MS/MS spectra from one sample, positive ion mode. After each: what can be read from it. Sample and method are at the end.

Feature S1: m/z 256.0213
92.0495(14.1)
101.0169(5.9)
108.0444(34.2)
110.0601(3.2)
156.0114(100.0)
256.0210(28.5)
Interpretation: Putatively Sulfathiazole (C9H9N3O2S2, [M+H]+): Nc1ccc(S(=O)(=O)Nc2nccs2)cc1. It comes off at 3.7 min.
Annotated peaks: 92.0495 C6H6N+ (piece *c1ccc(N)cc1); 101.0169 C3H5N2S+ loss of C6H5NO2S; 108.0444 C6H6NO+ loss of C3H4N2OS2; 156.0114 C6H6NO2S+ (piece *S(=O)(=O)c1ccc(N)cc1); 256.0210 C9H10N3O2S2+ (precursor)

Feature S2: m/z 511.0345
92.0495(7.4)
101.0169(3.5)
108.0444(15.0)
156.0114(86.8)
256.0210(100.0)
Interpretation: No confident match or formula. It comes off at 3.7 min.

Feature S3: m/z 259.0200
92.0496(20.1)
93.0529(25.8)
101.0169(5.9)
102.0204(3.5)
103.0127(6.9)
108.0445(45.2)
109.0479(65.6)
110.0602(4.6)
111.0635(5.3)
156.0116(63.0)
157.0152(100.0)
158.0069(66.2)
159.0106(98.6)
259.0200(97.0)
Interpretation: No confident match or formula. It comes off at 3.7 min.

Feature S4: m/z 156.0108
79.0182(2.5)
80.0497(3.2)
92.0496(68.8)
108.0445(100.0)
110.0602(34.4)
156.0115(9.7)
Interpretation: Sulfanilic acid, Nc1ccc(S(=O)(=O)O)cc1; C6H7NO3S, [M+H-H2O]+. No standard was run. (p = 0.96). It comes off at 3.7 min.
Chance of each structure for C6H7NO3S [M+H-H2O]+: Sulfanilic acid, Nc1ccc(S(=O)(=O)O)cc1 0.96; something else 0.04
Annotated peaks: 92.0496 C6H6N+ (piece *c1ccc(N)cc1); 108.0445 C6H6NO+ loss of OS; 156.0115 C6H6NO2S+ (precursor)

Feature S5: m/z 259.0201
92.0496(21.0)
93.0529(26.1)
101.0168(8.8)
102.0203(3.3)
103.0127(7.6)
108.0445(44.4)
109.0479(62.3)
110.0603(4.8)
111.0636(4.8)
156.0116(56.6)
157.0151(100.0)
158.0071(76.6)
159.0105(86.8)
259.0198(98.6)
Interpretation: Not annotated. It comes off at 3.8 min.

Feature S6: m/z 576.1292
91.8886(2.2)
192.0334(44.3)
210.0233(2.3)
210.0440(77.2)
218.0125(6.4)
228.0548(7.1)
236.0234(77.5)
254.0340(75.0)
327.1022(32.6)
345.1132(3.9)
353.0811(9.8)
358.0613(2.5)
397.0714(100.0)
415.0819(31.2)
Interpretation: No confident match or formula. It comes off at 3.8 min.

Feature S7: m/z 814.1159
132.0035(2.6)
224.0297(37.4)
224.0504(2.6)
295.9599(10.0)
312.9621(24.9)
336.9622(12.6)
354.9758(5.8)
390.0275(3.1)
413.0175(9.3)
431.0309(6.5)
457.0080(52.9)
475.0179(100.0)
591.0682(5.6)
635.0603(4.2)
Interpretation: No confident match or formula. It comes off at 3.8 min.

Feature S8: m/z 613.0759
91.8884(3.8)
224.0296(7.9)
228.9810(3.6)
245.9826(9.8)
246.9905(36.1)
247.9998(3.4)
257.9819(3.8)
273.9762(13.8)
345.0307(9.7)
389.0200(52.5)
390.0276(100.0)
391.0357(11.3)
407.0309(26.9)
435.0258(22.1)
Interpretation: Unknown. It comes off at 3.9 min.

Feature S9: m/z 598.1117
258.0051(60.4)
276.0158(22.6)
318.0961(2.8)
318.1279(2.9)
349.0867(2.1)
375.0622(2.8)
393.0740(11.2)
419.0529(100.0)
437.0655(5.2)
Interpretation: No annotation. It comes off at 3.9 min.

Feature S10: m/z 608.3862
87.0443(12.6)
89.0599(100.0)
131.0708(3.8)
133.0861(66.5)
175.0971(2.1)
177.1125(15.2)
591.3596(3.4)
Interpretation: C26H54O14, [M+NH4]+: HO-PEG13-OH or an isomer (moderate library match). O(CCOCCOCCOCCOCCO)CCOCCOCCOCCOCCOCCOCCOCCO. It comes off at 4.8 min.
Annotated peaks: 87.0443 C4H7O2+; 89.0599 C4H9O2+; 133.0861 C6H13O3+; 177.1125 C8H17O4+

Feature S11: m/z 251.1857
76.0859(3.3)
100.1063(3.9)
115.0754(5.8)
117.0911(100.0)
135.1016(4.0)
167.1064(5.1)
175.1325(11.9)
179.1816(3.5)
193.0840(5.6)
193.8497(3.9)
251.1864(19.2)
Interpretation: C12H27O5+; most likely C12H26O5 as [M+H]+. No structure assigned. (p = 0.97). It comes off at 4.9 min.
Chance of each structure for C12H26O5 [M+H]+: CC(O)COCC(C)OC(C)COCC(C)O 0.29; Tetrapropylene glycol, CC(O)COC(C)COC(C)COC(C)CO 0.18; CC(O)COC(C)COCC(C)OCC(C)O 0.17; 1-[2-[2-(2-hydroxypropoxy)propoxy]propoxy]propan-2-ol, CC(O)COCC(C)OCC(C)OCC(C)O 0.09; 3-[3-[3-(3-hydroxypropoxy)propoxy]propoxy]propan-1-ol, OCCCOCCCOCCCOCCCO 0.09; something else 0.18
Annotated peaks: 115.0754 C6H11O2+ loss of C6H16O3; 117.0911 C6H13O2+ loss of C6H14O3; 135.1016 C6H15O3+ loss of C6H12O2; 167.1064 C10H15O2+ loss of C2H12O3; 175.1325 C9H19O3+ loss of C3H8O2; 251.1864 C12H27O5+ (precursor)

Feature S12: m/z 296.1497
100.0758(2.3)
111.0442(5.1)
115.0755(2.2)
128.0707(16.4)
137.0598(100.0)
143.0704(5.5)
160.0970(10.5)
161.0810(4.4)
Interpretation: Ion formula C15H22NO5+; adduct and structure open. Class: Phenols. (p = 1.00). It comes off at 5.4 min.
Annotated peaks: 111.0442 C6H7O2+ loss of C9H15NO3; 128.0707 C6H10NO2+ loss of C9H12O3; 137.0598 C8H9O2+ loss of C7H13NO3; 143.0704 C7H11O3+ loss of C8H11NO2; 160.0970 C7H14NO3+ loss of C8H8O2; 161.0810 C7H13O4+ loss of C8H9NO

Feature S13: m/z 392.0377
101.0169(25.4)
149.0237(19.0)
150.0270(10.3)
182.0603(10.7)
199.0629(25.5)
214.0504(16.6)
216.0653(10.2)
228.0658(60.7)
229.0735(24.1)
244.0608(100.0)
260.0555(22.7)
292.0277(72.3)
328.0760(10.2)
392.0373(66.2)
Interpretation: C16H14N3O5S2+; most likely C16H13N3O5S2 as [M+H]+. No structure assigned. (p = 0.95). It comes off at 5.8 min.
Annotated peaks: 101.0169 C3H5N2S+; 149.0237 C8H5O3+; 216.0653 C12H10NO3+ loss of C4H4N2O2S2; 228.0658 C13H10NO3+ loss of C3H4N2O2S2; 229.0735 C13H11NO3+•; 244.0608 C13H10NO4+ loss of C3H4N2OS2; 292.0277 C13H10NO5S+ loss of C3H4N2S; 328.0760 C16H14N3O3S+ loss of O2S; 392.0373 C16H14N3O5S2+ (precursor)

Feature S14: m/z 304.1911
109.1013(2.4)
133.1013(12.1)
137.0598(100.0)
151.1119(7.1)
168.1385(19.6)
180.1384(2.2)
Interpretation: Ion formula C18H26NO3+; adduct and structure open. (p = 1.00). It comes off at 6.2 min.
Annotated peaks: 133.1013 C10H13+ loss of C8H13NO3; 137.0598 C8H9O2+ loss of C10H17NO; 151.1119 C10H15O+ loss of C8H11NO2; 168.1385 C10H18NO+ loss of C8H8O2

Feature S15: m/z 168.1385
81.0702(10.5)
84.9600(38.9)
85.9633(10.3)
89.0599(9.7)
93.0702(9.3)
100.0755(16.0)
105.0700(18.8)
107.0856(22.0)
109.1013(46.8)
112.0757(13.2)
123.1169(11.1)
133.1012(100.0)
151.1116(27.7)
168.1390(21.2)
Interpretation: Ion formula C10H18NO+; adduct and structure open. (p = 1.00). It comes off at 6.2 min.
Annotated peaks: 81.0702 C6H9+ loss of C4H9NO; 93.0702 C7H9+ loss of C3H9NO; 100.0755 C5H10NO+ loss of C5H8; 105.0700 C8H9+ loss of C2H9NO; 107.0856 C8H11+ loss of C2H7NO; 109.1013 C8H13+ loss of C2H5NO; 112.0757 C6H10NO+ loss of C4H8; 123.1169 C9H15+ loss of CH3NO; 133.1012 C10H13+ loss of H2O + NH3; 151.1116 C10H15O+ loss of NH3; 168.1390 C10H18NO+ (precursor)

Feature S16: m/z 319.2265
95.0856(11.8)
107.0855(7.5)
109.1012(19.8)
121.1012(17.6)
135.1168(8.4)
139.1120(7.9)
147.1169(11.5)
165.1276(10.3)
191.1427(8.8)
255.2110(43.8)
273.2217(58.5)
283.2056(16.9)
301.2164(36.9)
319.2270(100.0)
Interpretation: Ion formula C20H31O3+; adduct and structure open. (p = 1.00). It comes off at 6.4 min.
Annotated peaks: 95.0856 C7H11+; 107.0855 C8H11+; 109.1012 C8H13+; 121.1012 C9H13+ loss of C11H18O3; 135.1168 C10H15+ loss of C10H16O3; 139.1120 C9H15O+ loss of C11H16O2; 147.1169 C11H15+ loss of C9H16O3; 165.1276 C11H17O+ loss of C9H14O2; 191.1427 C13H19O+ loss of C7H12O2; 255.2110 C19H27+ loss of CH2O2 + H2O; 273.2217 C19H29O+ loss of CH2O2; 283.2056 C20H27O+ loss of 2 H2O; 301.2164 C20H29O2+ loss of H2O; 319.2270 C20H31O3+ (precursor)

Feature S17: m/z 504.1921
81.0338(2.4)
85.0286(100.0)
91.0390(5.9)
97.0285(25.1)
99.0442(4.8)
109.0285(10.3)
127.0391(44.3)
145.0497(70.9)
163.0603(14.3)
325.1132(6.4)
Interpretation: C18H34NO15+; most likely C18H30O15 as [M+NH4]+. No structure assigned. Class: Organooxygen compounds. (p = 0.99). It comes off at 6.4 min.
Annotated peaks: 85.0286 C4H5O2+; 91.0390 C3H7O3+; 97.0285 C5H5O2+; 99.0442 C5H7O2+; 109.0285 C6H5O2+; 127.0391 C6H7O3+; 145.0497 C6H9O4+; 163.0603 C6H11O5+; 325.1132 C12H21O10+ loss of C6H13NO5

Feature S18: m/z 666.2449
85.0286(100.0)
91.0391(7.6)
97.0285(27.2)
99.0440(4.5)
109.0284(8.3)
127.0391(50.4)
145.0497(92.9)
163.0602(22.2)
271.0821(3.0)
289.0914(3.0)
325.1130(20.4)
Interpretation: C24H44NO20+; most likely C24H40O20 as [M+NH4]+. No structure assigned. (p = 0.99). It comes off at 6.4 min.
Chance of each structure for C24H40O20 [M+NH4]+: Cyclotetraglucose, OCC1OC2OCC3OC(OC4C(O)C(CO)OC(OCC5OC(OC(C1O)C2O)C(O)C(O)C5O)C4O)C(O)C(O)C3O 0.07; OC1C2COC3OC(COC4OC(COC5OC(COC(O2)C(O)C1O)C(O)C(O)C5O)C(O)C(O)C4O)C(O)C(O)C3O 0.05; something else 0.88
Annotated peaks: 85.0286 C4H5O2+; 91.0391 C3H7O3+; 97.0285 C5H5O2+; 99.0440 C5H7O2+; 109.0284 C6H5O2+; 127.0391 C6H7O3+; 145.0497 C6H9O4+; 163.0602 C6H11O5+; 325.1130 C12H21O10+

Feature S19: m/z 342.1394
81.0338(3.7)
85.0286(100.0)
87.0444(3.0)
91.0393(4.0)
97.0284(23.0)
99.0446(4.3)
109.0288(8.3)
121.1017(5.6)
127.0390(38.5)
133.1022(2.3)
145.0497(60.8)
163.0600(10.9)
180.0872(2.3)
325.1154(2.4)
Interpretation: C12H24NO10+; most likely C12H20O10 as [M+NH4]+. No structure assigned. (p = 0.99). It comes off at 6.4 min.
Chance of each structure for C12H20O10 [M+NH4]+: bis-fructose 2',1:2,1'-dianhydride, OCC1OC2(COC3(CO2)OC(CO)C(O)C3O)C(O)C1O 0.11; OCC1OC(O)C(O)C(O)C1OC1OC2COC(C2O)C1O 0.10; OCC1OC2OCC3(OCC(O)C(O)C3O)OC2C(O)C1O 0.10; OCC1OC2OC3C(OC(CO)C(O)C3O)OC2C(O)C1O 0.10; OCC1OC2OCC3(OC(CO)C(O)C3O)OC2C(O)C1O 0.09; something else 0.50
Annotated peaks: 85.0286 C4H5O2+; 91.0393 C3H7O3+; 97.0284 C5H5O2+; 99.0446 C5H7O2+; 109.0288 C6H5O2+; 121.1017 C9H13+; 127.0390 C6H7O3+; 145.0497 C6H9O4+ loss of C6H15NO6; 163.0600 C6H11O5+ loss of C6H13NO5

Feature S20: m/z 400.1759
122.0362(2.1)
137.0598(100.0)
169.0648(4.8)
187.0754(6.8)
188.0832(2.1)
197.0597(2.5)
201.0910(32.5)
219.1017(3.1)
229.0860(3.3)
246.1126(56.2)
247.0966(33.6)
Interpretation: Ion formula C22H26NO6+; adduct and structure open. (p = 0.97). It comes off at 6.5 min.
Annotated peaks: 137.0598 C8H9O2+; 169.0648 C12H9O+; 187.0754 C12H11O2+; 201.0910 C13H13O2+ loss of C9H13NO4; 246.1126 C14H16NO3+ loss of C8H10O3; 247.0966 C14H15O4+ loss of C8H11NO2

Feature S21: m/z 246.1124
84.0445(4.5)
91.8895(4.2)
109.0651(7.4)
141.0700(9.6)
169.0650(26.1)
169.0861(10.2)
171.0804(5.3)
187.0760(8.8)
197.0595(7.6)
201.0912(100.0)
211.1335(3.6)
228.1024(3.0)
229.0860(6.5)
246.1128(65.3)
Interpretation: Ion formula C14H16NO3+; adduct and structure open. (p = 1.00). It comes off at 6.5 min.
Annotated peaks: 84.0445 C4H6NO+ loss of C10H10O2; 109.0651 C7H9O+ loss of C7H7NO2; 141.0700 C11H9+ loss of C3H7NO3; 169.0650 C12H9O+ loss of C2H7NO2; 169.0861 C9H13O3+ loss of C5H3N; 171.0804 C12H11O+ loss of C2H5NO2; 187.0760 C12H11O2+ loss of C2H5NO; 197.0595 C13H9O2+ loss of CH7NO; 201.0912 C13H13O2+ loss of CH3NO; 229.0860 C14H13O3+ loss of NH3; 246.1128 C14H16NO3+ (precursor)

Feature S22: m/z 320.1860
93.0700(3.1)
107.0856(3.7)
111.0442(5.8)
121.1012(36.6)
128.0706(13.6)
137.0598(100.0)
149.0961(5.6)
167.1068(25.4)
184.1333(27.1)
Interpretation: Ion formula C18H26NO4+; adduct and structure open. (p = 1.00). It comes off at 6.8 min.
Annotated peaks: 111.0442 C6H7O2+; 121.1012 C9H13+ loss of C9H13NO4; 128.0706 C6H10NO2+ loss of C12H16O2; 137.0598 C8H9O2+ loss of C10H17NO2; 149.0961 C10H13O+ loss of C8H13NO3; 167.1068 C10H15O2+ loss of C8H11NO2; 184.1333 C10H18NO2+ loss of C8H8O2

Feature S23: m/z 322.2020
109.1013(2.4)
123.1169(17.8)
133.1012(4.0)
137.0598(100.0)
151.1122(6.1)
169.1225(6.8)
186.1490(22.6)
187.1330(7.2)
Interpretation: C18H28NO4+; most likely C18H27NO4 as [M+H]+. No structure assigned. (p = 0.97). It comes off at 7.0 min.
Chance of each structure for C18H27NO4 [M+H]+: COc1cc(CNC(=O)CCCCC=CC(C)CO)ccc1O 0.08; COc1cc(CNC(=O)CCCCCCCC(C)=O)ccc1O (in silico) 0.07; COc1cc(CNC(=O)CCCCC2OC2C(C)C)ccc1O 0.05; something else 0.80
Annotated peaks: 123.1169 C9H15+ loss of C9H13NO4; 133.1012 C10H13+ loss of C8H15NO4; 137.0598 C8H9O2+ loss of C10H19NO2; 151.1122 C10H15O+ loss of C8H13NO3; 169.1225 C10H17O2+ loss of C8H11NO2; 186.1490 C10H20NO2+ loss of C8H8O2; 187.1330 C10H19O3+ loss of C8H9NO

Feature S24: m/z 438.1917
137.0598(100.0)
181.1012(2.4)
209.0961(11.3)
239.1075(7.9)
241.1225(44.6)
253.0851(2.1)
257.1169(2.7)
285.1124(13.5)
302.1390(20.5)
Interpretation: Tentative composition C25H28NO6+. (p = 0.88). It comes off at 7.8 min.
Annotated peaks: 137.0598 C8H9O2+; 209.0961 C15H13O+; 239.1075 C16H15O2+ loss of C9H13NO4; 241.1225 C16H17O2+ loss of C9H11NO4; 285.1124 C17H17O4+ loss of C8H11NO2; 302.1390 C17H20NO4+ loss of C8H8O2

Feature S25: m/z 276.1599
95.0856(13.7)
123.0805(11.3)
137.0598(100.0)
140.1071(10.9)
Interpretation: C16H22NO3+; most likely C16H21NO3 as [M+H]+. No structure assigned. (p = 0.96). It comes off at 7.8 min.
Annotated peaks: 95.0856 C7H11+ loss of C9H11NO3; 123.0805 C8H11O+ loss of C8H11NO2; 137.0598 C8H9O2+ loss of C8H13NO; 140.1071 C8H14NO+ loss of C8H8O2

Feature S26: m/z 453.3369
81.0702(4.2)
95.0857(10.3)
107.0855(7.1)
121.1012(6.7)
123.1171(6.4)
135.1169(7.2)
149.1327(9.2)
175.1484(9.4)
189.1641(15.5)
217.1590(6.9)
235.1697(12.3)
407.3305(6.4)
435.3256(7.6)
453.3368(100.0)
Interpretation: Ion formula C30H45O3+; adduct and structure open. (p = 1.00). It comes off at 7.9 min.
Annotated peaks: 81.0702 C6H9+; 95.0857 C7H11+; 107.0855 C8H11+; 121.1012 C9H13+; 123.1171 C9H15+; 135.1169 C10H15+; 149.1327 C11H17+; 175.1484 C13H19+; 189.1641 C14H21+; 217.1590 C15H21O+; 235.1697 C15H23O2+; 407.3305 C29H43O+ loss of CH2O2; 435.3256 C30H43O2+ loss of H2O; 453.3368 C30H45O3+ (precursor)

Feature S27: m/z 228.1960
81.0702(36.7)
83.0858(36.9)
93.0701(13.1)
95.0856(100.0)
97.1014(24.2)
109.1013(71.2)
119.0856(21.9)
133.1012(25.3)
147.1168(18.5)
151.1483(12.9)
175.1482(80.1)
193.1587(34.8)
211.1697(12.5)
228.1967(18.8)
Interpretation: Ion formula C13H26NO2+; adduct and structure open. (p = 1.00). It comes off at 7.9 min.
Annotated peaks: 81.0702 C6H9+ loss of C7H17NO2; 83.0858 C6H11+ loss of C7H15NO2; 93.0701 C7H9+ loss of C6H17NO2; 95.0856 C7H11+ loss of C6H15NO2; 97.1014 C7H13+ loss of C6H13NO2; 109.1013 C8H13+ loss of C5H13NO2; 119.0856 C9H11+ loss of C4H15NO2; 133.1012 C10H13+ loss of C3H13NO2; 147.1168 C11H15+ loss of C2H11NO2; 151.1483 C11H19+ loss of C2H7NO2; 175.1482 C13H19+ loss of 2 H2O + NH3; 193.1587 C13H21O+ loss of H2O + NH3; 211.1697 C13H23O2+ loss of NH3; 228.1967 C13H26NO2+ (precursor)

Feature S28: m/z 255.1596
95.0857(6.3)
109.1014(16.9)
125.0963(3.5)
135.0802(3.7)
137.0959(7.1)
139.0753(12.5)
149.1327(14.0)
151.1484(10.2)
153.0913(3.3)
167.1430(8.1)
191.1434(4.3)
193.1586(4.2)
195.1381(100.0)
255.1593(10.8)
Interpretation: Ion formula C14H23O4+; adduct and structure open. (p = 0.99). It comes off at 8.1 min.
Annotated peaks: 95.0857 C7H11+ loss of C7H12O4; 109.1014 C8H13+ loss of C6H10O4; 137.0959 C9H13O+ loss of C5H10O3; 139.0753 C8H11O2+ loss of C6H12O2; 149.1327 C11H17+ loss of C3H6O4; 151.1484 C11H19+ loss of C3H4O4; 167.1430 C11H19O+ loss of C3H4O3; 191.1434 C13H19O+ loss of CH2O2 + H2O; 193.1586 C13H21O+ loss of CH2O3; 195.1381 C12H19O2+ loss of C2H4O2; 255.1593 C14H23O4+ (precursor)

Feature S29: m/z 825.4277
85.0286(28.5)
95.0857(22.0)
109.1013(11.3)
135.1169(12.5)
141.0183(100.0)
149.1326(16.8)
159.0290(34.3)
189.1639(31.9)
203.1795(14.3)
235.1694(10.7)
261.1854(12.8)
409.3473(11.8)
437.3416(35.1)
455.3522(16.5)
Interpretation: C42H65O16+; most likely C42H64O16 as [M+H]+. No structure assigned. (p = 0.99). It comes off at 8.3 min.
Annotated peaks: 85.0286 C4H5O2+; 95.0857 C7H11+; 109.1013 C8H13+; 135.1169 C10H15+; 141.0183 C6H5O4+; 149.1326 C11H17+; 159.0290 C6H7O5+; 189.1639 C14H21+; 203.1795 C15H23+; 235.1694 C15H23O2+; 261.1854 C17H25O2+; 409.3473 C29H45O+; 437.3416 C30H45O2+; 455.3522 C30H47O3+

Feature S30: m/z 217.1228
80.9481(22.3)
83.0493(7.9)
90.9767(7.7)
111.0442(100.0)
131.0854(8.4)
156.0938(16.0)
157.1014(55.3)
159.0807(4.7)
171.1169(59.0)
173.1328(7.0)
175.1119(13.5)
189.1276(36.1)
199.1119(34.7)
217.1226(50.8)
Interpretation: Ion formula C14H17O2+; adduct and structure open. (p = 1.00). It comes off at 8.5 min.
Annotated peaks: 83.0493 C5H7O+ loss of C9H10O; 111.0442 C6H7O2+ loss of C8H10; 131.0854 C10H11+ loss of C4H6O2; 156.0938 C12H12+•; 157.1014 C12H13+ loss of C2H4O2; 159.0807 C11H11O+ loss of C3H6O; 171.1169 C13H15+ loss of CH2O2; 173.1328 C13H17+ loss of CO2; 175.1119 C12H15O+ loss of C2H2O; 189.1276 C13H17O+ loss of CO; 199.1119 C14H15O+ loss of H2O; 217.1226 C14H17O2+ (precursor)

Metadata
Mass spectrometer: Q Exactive
Preparation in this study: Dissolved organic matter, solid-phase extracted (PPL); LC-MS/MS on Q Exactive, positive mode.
Study design: Dissolved organic matter samples were analysed by LC-MS/MS as part of an inter-laboratory comparison. Sample types appear to be A, M and mixtures of A with M at different proportions, with triplicate runs.
Run type: pooled QC
Method: Q Exactive, positive mode, MS2
Data set: DOM Interlab-LCMS Lab1
